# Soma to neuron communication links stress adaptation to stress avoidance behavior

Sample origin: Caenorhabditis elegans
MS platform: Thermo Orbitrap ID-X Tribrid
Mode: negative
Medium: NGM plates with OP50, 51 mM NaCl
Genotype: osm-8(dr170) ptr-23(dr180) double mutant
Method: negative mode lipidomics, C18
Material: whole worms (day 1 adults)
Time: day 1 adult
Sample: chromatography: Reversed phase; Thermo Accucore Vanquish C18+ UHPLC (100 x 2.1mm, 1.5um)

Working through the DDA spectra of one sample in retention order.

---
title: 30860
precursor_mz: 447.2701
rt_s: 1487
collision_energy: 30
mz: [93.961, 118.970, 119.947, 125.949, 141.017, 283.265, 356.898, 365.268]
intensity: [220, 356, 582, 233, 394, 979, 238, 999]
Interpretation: No annotation.

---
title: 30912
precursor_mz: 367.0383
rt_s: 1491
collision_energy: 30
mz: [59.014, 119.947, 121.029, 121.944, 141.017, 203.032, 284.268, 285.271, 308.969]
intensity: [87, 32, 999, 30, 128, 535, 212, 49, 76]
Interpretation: Unknown.

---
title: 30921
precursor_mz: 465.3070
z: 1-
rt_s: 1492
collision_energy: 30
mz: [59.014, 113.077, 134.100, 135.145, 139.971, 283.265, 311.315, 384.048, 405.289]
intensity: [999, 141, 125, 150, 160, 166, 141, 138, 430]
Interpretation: Not annotated.

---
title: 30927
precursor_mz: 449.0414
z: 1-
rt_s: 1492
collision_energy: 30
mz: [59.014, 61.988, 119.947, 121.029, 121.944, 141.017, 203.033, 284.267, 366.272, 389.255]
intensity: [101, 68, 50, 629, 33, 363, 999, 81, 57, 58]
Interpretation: No annotation.

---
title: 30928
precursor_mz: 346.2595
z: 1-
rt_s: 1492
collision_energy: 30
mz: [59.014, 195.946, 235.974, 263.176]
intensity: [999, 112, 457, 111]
ion: ["C2H3O2-", null, null, null]
Interpretation: The ion is C18H36NO5-. Confidence 0.95.

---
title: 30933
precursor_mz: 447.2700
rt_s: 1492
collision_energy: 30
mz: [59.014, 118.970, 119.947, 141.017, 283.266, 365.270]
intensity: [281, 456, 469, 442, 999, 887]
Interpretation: Unassigned.

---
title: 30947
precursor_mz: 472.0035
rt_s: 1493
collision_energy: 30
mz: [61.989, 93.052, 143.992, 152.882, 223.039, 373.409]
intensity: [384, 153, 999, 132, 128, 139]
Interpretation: No confident match or formula.

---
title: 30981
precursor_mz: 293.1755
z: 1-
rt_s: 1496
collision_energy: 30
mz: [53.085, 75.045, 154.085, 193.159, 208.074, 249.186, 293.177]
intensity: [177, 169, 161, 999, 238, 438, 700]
ion: [null, "C3H7O2-", null, "C13H21O-", "C11H12O4-•", "C16H25O2-", "precursor"]
Interpretation: The ion is C17H25O4-. Confidence 0.99.

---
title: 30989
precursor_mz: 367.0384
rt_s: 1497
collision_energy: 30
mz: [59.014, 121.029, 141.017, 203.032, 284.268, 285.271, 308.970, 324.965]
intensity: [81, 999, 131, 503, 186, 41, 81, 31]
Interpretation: No annotation.

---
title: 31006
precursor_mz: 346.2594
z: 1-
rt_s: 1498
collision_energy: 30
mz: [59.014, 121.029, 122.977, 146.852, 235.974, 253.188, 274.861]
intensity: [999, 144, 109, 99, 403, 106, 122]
ion: ["C2H3O2-", "C7H5O2-", null, null, null, null, null]
Interpretation: The ion is C18H36NO5-. Confidence 0.98.
Possible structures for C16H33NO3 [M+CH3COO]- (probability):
  Lauryl diethanolamide, CCCCCCCCCCCC(=O)N(CCO)CCO (0.28)
  N-[2-(2-hydroxyethoxy)ethyl]dodecanamide, CCCCCCCCCCCC(=O)NCCOCCO (0.04)
  not listed (0.68)

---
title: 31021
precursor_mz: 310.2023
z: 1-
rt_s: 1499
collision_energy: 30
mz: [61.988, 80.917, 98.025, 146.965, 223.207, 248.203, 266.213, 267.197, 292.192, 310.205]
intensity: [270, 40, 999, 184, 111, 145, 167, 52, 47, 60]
ion: [null, null, "C4H4NO2-", null, "C15H27O-", "C16H26NO-", "C16H28NO2-", "C16H27O3-", "C17H26NO3-", "precursor"]
Interpretation: Best ion formula, uncertain: C17H28NO4-. Confidence 0.86.

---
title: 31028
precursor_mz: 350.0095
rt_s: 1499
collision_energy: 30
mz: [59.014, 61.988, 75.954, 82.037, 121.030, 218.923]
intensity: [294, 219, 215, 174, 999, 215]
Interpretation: Unassigned.

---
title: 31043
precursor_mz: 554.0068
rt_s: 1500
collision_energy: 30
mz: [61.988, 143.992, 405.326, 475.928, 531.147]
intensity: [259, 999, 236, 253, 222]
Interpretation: No confident match or formula.

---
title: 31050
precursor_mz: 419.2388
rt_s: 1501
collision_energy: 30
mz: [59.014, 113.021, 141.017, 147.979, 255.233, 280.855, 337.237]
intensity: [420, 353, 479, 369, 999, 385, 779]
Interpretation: No confident match or formula.

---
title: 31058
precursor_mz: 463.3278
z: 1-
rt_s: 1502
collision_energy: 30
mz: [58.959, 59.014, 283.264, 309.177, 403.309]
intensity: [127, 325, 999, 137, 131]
ion: [null, "C2H3O2-", "C18H35O2-", null, null]
Interpretation: The ion is C24H47O8-. This ion alone may not settle the call. Confidence 0.91.

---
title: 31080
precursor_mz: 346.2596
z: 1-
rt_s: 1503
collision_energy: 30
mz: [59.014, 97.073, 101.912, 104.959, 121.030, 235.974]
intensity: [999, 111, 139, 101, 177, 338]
ion: ["C2H3O2-", null, null, null, "C7H5O2-", null]
Interpretation: The ion is C18H36NO5-. Confidence 0.98.
Possible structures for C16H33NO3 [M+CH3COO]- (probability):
  Lauryl diethanolamide, CCCCCCCCCCCC(=O)N(CCO)CCO (0.28)
  N-[2-(2-hydroxyethoxy)ethyl]dodecanamide, CCCCCCCCCCCC(=O)NCCOCCO (0.04)
  not listed (0.68)

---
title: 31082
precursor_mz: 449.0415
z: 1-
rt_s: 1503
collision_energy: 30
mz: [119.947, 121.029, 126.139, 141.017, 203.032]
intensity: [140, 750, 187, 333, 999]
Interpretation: Unassigned.

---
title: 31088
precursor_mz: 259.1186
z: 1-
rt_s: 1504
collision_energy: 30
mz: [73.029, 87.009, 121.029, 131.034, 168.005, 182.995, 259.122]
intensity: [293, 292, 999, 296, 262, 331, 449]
ion: ["C3H5O2-", "C3H3O3-", "C7H5O2-", "C5H7O4-", null, null, "precursor"]
Interpretation: The ion is C12H19O6-. Confidence 0.95.
Possible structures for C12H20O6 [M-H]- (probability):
  1,2,3-tripropanoylglycerol, CCC(=O)OCC(COC(=O)CC)OC(=O)CC (0.27)
  not listed (0.73)

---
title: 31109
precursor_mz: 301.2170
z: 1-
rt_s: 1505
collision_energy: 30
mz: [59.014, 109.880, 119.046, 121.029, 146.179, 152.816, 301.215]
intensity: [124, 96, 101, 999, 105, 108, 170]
ion: ["C2H3O2-", null, null, "C7H5O2-", null, null, "precursor"]
Interpretation: The ion is C20H29O2-. Confidence 0.90.

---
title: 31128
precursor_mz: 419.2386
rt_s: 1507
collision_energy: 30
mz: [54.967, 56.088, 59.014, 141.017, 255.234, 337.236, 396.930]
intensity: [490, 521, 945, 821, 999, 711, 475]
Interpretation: No annotation.

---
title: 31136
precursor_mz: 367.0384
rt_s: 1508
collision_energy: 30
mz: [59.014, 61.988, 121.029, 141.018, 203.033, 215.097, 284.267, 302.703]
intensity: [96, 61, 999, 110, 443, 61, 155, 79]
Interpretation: Unassigned.

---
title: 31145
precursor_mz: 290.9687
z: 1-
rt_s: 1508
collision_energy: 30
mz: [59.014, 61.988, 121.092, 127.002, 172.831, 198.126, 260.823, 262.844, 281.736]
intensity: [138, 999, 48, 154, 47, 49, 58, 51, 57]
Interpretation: Not annotated.

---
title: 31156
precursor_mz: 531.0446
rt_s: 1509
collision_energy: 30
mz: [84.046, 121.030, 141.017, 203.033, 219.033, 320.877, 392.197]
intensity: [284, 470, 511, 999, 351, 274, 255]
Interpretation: Not annotated.

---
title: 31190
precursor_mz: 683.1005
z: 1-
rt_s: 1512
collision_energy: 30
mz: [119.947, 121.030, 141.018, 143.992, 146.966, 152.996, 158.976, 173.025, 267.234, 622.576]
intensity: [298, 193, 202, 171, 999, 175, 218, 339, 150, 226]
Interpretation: Unassigned.

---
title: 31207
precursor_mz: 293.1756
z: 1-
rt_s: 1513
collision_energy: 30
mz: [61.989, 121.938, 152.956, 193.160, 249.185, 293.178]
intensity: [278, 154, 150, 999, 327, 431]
ion: [null, null, null, "C13H21O-", null, "precursor"]
Interpretation: The ion is C17H25O4-. Confidence 0.98.

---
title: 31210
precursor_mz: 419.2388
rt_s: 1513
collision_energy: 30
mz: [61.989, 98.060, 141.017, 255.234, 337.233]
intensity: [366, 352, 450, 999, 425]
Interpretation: No confident match or formula.

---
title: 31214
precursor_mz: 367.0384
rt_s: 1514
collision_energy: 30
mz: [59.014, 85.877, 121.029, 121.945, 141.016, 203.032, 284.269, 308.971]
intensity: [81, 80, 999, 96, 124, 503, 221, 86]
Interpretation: Not annotated.

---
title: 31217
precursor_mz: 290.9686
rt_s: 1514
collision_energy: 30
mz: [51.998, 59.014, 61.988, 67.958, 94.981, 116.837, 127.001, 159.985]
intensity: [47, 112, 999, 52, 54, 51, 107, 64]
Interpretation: Not annotated.

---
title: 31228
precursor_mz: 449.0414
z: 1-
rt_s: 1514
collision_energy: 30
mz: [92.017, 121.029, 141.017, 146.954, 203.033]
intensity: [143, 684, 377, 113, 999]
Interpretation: No confident match or formula.

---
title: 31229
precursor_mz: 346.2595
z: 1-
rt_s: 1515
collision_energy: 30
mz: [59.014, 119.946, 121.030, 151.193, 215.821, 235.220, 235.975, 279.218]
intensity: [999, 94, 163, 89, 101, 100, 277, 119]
ion: ["C2H3O2-", null, "C7H5O2-", null, null, null, null, "C14H31O5-"]
Interpretation: The ion is C18H36NO5-. Confidence 0.98.
Possible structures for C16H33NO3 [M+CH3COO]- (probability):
  Lauryl diethanolamide, CCCCCCCCCCCC(=O)N(CCO)CCO (0.28)
  N-[2-(2-hydroxyethoxy)ethyl]dodecanamide, CCCCCCCCCCCC(=O)NCCOCCO (0.04)
  not listed (0.68)

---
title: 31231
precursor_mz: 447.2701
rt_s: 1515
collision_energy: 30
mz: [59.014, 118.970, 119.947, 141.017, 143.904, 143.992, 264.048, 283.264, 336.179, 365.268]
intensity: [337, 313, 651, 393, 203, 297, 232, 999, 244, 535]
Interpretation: No confident match or formula.

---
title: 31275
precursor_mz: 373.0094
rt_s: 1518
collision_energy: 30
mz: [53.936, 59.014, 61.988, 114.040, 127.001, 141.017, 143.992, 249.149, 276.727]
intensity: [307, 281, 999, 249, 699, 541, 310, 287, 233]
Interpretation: Unassigned.

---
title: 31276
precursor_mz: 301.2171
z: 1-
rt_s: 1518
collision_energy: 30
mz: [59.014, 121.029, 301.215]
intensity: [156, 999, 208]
ion: ["C2H3O2-", "C7H5O2-", "precursor"]
Interpretation: C20H29O2-; most likely C20H30O2 as [M-H]-. No structure assigned. Confidence 0.94.

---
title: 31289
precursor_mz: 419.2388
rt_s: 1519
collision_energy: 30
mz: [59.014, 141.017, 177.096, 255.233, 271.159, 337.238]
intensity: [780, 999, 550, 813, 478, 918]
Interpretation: No annotation.

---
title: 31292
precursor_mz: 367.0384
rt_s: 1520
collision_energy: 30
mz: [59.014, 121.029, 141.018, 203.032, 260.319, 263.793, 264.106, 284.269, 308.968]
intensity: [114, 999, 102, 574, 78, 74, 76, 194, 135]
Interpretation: Unknown.

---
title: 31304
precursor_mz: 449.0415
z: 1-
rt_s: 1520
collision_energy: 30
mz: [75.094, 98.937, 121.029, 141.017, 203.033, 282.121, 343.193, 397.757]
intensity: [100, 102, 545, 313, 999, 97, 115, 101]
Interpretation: Unknown.

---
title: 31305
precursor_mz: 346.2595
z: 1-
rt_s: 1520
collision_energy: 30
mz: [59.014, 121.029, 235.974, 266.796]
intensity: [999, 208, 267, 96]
ion: ["C2H3O2-", "C7H5O2-", null, null]
Interpretation: The ion is C18H36NO5-. Confidence 0.98.
Possible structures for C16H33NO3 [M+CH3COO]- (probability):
  Lauryl diethanolamide, CCCCCCCCCCCC(=O)N(CCO)CCO (0.28)
  N-[2-(2-hydroxyethoxy)ethyl]dodecanamide, CCCCCCCCCCCC(=O)NCCOCCO (0.04)
  not listed (0.68)

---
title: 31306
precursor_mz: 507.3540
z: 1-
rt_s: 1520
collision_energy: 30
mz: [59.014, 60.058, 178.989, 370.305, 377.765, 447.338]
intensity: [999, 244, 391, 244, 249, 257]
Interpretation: No confident match or formula.
